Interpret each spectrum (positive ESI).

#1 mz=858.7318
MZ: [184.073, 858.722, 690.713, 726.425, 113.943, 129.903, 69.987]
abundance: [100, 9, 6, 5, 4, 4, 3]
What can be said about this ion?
ether phosphatidylcholine; PC O-42:1; C50H100NO7P; [M+H]+.
Peak formulas, by exact mass: 184.073 C5H15NO4P+; 690.713 C46H92NO2+ (C4H9O5P lost); 858.722 precursor

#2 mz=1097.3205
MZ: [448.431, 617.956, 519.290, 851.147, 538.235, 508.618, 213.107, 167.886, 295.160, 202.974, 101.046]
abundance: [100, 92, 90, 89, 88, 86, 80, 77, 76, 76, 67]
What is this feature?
No confident match or formula.

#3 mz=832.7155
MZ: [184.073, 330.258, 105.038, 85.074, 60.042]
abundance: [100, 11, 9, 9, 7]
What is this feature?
ether phosphatidylcholine; PC O-40:0; C48H98NO7P; [M+H]+.
Peak formulas, by exact mass: 184.073 C5H15NO4P+

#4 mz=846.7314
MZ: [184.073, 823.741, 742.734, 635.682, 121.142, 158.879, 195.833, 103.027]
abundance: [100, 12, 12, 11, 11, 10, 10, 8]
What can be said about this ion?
Lipid: PC O-41:0 (C49H100NO7P, [M+H]+). Only the total of carbons and double bonds is known.
Peak formulas, by exact mass: 184.073 C5H15NO4P+

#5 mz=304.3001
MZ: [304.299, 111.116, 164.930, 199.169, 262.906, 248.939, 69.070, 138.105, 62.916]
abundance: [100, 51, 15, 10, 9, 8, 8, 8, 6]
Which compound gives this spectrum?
The ion is C21H38N+. Estimated probability 0.97.
Peak formulas, by exact mass: 69.070 C5H9+; 111.116 C8H15+ (C13H23N lost); 304.299 precursor

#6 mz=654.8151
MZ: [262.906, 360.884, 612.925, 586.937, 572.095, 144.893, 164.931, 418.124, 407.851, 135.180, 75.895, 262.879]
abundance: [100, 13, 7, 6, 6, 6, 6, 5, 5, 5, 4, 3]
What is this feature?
Not annotated.

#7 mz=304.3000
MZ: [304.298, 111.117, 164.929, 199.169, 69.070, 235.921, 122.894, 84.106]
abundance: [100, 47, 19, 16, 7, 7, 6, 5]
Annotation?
The ion is C21H38N+. Estimated probability 0.97.
Peak formulas, by exact mass: 69.070 C5H9+; 111.117 C8H15+ (C13H23N lost); 304.298 precursor

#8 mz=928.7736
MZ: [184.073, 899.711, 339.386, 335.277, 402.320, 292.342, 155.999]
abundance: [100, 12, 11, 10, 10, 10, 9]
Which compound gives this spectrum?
PC 46:1, C54H106NO8P, [M+H]+; phosphatidylcholine by its class-specific fragments.
Peak formulas, by exact mass: 184.073 C5H15NO4P+; 335.277 C18H39O5+; 402.320 C22H44NO5+

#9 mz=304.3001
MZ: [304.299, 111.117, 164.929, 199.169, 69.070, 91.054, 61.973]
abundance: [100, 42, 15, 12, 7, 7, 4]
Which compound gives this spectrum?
The ion is C21H38N+. Estimated probability 0.97.
Peak formulas, by exact mass: 69.070 C5H9+; 91.054 C7H7+; 111.117 C8H15+ (C13H23N lost); 304.299 precursor

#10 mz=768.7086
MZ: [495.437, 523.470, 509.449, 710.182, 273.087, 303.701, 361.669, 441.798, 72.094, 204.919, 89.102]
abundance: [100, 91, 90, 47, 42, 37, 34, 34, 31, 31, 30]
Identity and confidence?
Lipid: TG 44:0 (C47H90O6, [M+NH4]+).
Peak formulas, by exact mass: 495.437 C31H59O4+; 523.470 C33H63O4+

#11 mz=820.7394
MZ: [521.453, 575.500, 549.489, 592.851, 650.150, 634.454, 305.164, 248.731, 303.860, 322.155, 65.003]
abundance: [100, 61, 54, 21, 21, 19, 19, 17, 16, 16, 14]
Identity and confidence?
Level 3: TG 48:2 | C51H94O6 | [M+NH4]+.
Peak formulas, by exact mass: 521.453 C33H61O4+; 549.489 C35H65O4+; 575.500 C37H67O4+

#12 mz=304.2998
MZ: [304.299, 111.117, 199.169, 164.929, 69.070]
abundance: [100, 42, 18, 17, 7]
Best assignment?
The ion is C21H38N+. Estimated probability 0.97.
Peak formulas, by exact mass: 69.070 C5H9+; 111.117 C8H15+ (C13H23N lost); 304.299 precursor

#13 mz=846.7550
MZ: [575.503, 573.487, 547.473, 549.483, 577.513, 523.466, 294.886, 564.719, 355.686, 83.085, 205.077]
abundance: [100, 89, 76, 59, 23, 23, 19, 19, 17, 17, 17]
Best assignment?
[M+NH4]+ of TG 50:3, C53H96O6 (rule-based lipid annotation).
Peak formulas, by exact mass: 83.085 C6H11+; 547.473 C35H63O4+; 573.487 C37H65O4+; 575.503 C37H67O4+

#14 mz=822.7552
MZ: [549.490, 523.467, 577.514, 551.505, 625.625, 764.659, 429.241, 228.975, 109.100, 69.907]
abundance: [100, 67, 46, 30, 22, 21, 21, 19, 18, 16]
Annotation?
[M+NH4]+ of TG 48:1, C51H96O6 (rule-based lipid annotation).
Peak formulas, by exact mass: 109.100 C8H13+

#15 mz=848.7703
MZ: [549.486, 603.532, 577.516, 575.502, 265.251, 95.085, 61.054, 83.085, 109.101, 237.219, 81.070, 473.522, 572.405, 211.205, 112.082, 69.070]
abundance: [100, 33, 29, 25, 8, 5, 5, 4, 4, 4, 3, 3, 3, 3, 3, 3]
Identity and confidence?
Level 3: TG 50:2 | C53H98O6 | [M+NH4]+.
Peak formulas, by exact mass: 83.085 C6H11+; 95.085 C7H11+; 265.251 C18H33O+; 549.486 C35H65O4+; 575.502 C37H67O4+; 577.516 C37H69O4+; 603.532 C39H71O4+

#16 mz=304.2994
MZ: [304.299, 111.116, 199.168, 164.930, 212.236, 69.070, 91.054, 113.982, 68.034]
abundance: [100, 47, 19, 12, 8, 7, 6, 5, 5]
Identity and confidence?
The ion is C21H38N+. Estimated probability 0.97.
Peak formulas, by exact mass: 69.070 C5H9+; 91.054 C7H7+; 111.116 C8H15+ (C13H23N lost); 212.236 C14H30N+ (C7H8 lost); 304.299 precursor

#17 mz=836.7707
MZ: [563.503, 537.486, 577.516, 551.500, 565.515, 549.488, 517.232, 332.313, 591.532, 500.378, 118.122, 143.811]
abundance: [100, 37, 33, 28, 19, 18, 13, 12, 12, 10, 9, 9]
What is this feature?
Level 3: TG 49:1 | C52H98O6 | [M+NH4]+.
Peak formulas, by exact mass: 118.122 C6H16NO+; 537.486 C34H65O4+; 549.488 C35H65O4+; 551.500 C35H67O4+; 563.503 C36H67O4+; 565.515 C36H69O4+; 577.516 C37H69O4+; 591.532 C38H71O4+

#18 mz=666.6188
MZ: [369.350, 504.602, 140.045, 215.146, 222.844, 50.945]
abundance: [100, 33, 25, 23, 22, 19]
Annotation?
[M+NH4]+ of CE 18:2, C45H76O2 (rule-based lipid annotation).
Peak formulas, by exact mass: 369.350 C27H45+

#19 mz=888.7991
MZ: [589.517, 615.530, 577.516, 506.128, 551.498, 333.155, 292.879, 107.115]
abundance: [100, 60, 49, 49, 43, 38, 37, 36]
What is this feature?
The ion is C56H106NO6+. Class: Glycerolipids. Estimated probability 0.98.
Peak formulas, by exact mass: 577.516 C37H69O4+; 589.517 C38H69O4+; 615.530 C40H71O4+

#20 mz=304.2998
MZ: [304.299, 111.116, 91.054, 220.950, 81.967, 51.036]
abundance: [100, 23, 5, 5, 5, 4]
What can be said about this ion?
The ion is C21H38N+. Estimated probability 0.91.
Peak formulas, by exact mass: 91.054 C7H7+; 111.116 C8H15+ (C13H23N lost); 304.299 precursor

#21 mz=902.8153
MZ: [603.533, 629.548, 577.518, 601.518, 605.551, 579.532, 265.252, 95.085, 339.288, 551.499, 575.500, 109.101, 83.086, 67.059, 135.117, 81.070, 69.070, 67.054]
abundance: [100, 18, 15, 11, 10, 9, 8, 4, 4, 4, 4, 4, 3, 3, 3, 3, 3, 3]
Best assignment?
Lipid: TG 54:3 (C57H104O6, [M+NH4]+).
Peak formulas, by exact mass: 95.085 C7H11+; 265.252 C18H33O+; 577.518 C37H69O4+; 579.532 C37H71O4+; 601.518 C39H69O4+; 603.533 C39H71O4+; 605.551 C39H73O4+; 629.548 C41H73O4+

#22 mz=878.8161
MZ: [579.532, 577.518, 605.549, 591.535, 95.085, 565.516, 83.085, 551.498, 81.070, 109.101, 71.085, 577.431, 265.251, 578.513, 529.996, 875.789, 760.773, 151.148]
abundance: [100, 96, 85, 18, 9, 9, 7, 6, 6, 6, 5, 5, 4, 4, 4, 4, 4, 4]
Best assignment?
[M+NH4]+ of TG 52:1, C55H104O6 (rule-based lipid annotation). Only the total of carbons and double bonds is known.
Peak formulas, by exact mass: 71.085 C5H11+; 81.070 C6H9+; 83.085 C6H11+; 95.085 C7H11+; 109.101 C8H13+; 265.251 C18H33O+; 565.516 C36H69O4+; 577.518 C37H69O4+; 578.513 C36H68NO4+; 579.532 C37H71O4+; 591.535 C38H71O4+; 605.549 C39H73O4+

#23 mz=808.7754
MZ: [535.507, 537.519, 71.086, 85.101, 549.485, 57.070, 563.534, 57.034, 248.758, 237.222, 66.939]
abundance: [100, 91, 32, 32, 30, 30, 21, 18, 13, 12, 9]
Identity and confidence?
Ion C51H102NO5+, likely [M+NH4]+ of C51H98O5; structure open. Class: Glycerolipids. Estimated probability 0.95.
Peak formulas, by exact mass: 57.034 C3H5O+; 57.070 C4H9+; 71.086 C5H11+; 85.101 C6H13+; 535.507 C35H67O3+

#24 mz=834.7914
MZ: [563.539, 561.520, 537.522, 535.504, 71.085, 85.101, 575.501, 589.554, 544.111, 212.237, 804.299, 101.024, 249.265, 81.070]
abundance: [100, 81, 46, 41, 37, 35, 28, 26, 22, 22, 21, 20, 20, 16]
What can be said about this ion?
The ion is C53H104NO5+. Class: Glycerolipids. Estimated probability 0.99.
Peak formulas, by exact mass: 71.085 C5H11+; 81.070 C6H9+; 85.101 C6H13+; 212.237 C14H30N+; 535.504 C35H67O3+; 537.522 C35H69O3+; 561.520 C37H69O3+; 563.539 C37H71O3+; 589.554 C39H73O3+

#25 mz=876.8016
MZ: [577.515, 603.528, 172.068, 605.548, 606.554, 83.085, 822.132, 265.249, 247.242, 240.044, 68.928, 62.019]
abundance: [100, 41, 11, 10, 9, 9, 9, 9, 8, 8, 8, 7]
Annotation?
triacylglycerol; TG 52:2; C55H102O6; [M+NH4]+.
Peak formulas, by exact mass: 83.085 C6H11+; 247.242 C18H31+; 577.515 C37H69O4+; 605.548 C39H73O4+

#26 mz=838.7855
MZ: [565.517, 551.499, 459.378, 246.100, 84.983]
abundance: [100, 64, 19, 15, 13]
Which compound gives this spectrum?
Lipid: TG 49:0 (C52H100O6, [M+NH4]+). Sum composition; the individual chains are not resolved.
Peak formulas, by exact mass: 551.499 C35H67O4+; 565.517 C36H69O4+

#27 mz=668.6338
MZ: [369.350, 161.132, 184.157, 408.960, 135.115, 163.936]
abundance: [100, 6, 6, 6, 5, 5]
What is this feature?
Level 3: CE 18:1 | C45H78O2 | [M+NH4]+.
Peak formulas, by exact mass: 161.132 C12H17+; 369.350 C27H45+

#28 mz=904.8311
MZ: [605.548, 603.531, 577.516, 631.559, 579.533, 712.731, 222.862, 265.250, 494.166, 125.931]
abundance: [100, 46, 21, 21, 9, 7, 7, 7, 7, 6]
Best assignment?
Lipid: TG 54:2 (C57H106O6, [M+NH4]+). Only the total of carbons and double bonds is known.
Peak formulas, by exact mass: 577.516 C37H69O4+; 579.533 C37H71O4+; 603.531 C39H71O4+; 605.548 C39H73O4+; 712.731 C49H94NO+ (C8H16O5 lost)

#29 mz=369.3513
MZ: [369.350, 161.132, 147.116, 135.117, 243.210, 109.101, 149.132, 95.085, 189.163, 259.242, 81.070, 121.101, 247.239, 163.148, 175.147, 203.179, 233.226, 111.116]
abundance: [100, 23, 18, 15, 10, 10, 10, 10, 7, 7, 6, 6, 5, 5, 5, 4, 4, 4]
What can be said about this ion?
The ion is C27H45+. Class: Steroids and steroid derivatives. May be an in-source fragment. Estimated probability 1.00.
Peak formulas, by exact mass: 81.070 C6H9+; 95.085 C7H11+; 109.101 C8H13+; 111.116 C8H15+; 121.101 C9H13+; 135.117 C10H15+; 147.116 C11H15+; 149.132 C11H17+; 161.132 C12H17+; 163.148 C12H19+; 175.147 C13H19+ (C14H26 lost); 189.163 C14H21+ (C13H24 lost); 203.179 C15H23+ (C12H22 lost); 233.226 C17H29+ (C10H16 lost); 243.210 C18H27+ (C9H18 lost); 259.242 C19H31+ (C8H14 lost); 369.350 precursor

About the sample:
Species: Homo sapiens
MS platform: Thermo Q Exactive Orbitrap
Study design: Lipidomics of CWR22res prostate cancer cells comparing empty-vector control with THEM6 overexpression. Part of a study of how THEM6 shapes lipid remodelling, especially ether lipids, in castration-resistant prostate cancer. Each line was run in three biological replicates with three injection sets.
Preparation in this study: Monophasic extraction of cell plates with butanol-methanol 1:1; reversed-phase Acquity CSH C18 (100 x 2.1 mm, 1.7 um) on Q Exactive Orbitrap, positive mode.
Sample: extract: butanol-methanol 1:1; material: prostate cancer cells; genotype: empty vector control; strain: CWR22res
Study: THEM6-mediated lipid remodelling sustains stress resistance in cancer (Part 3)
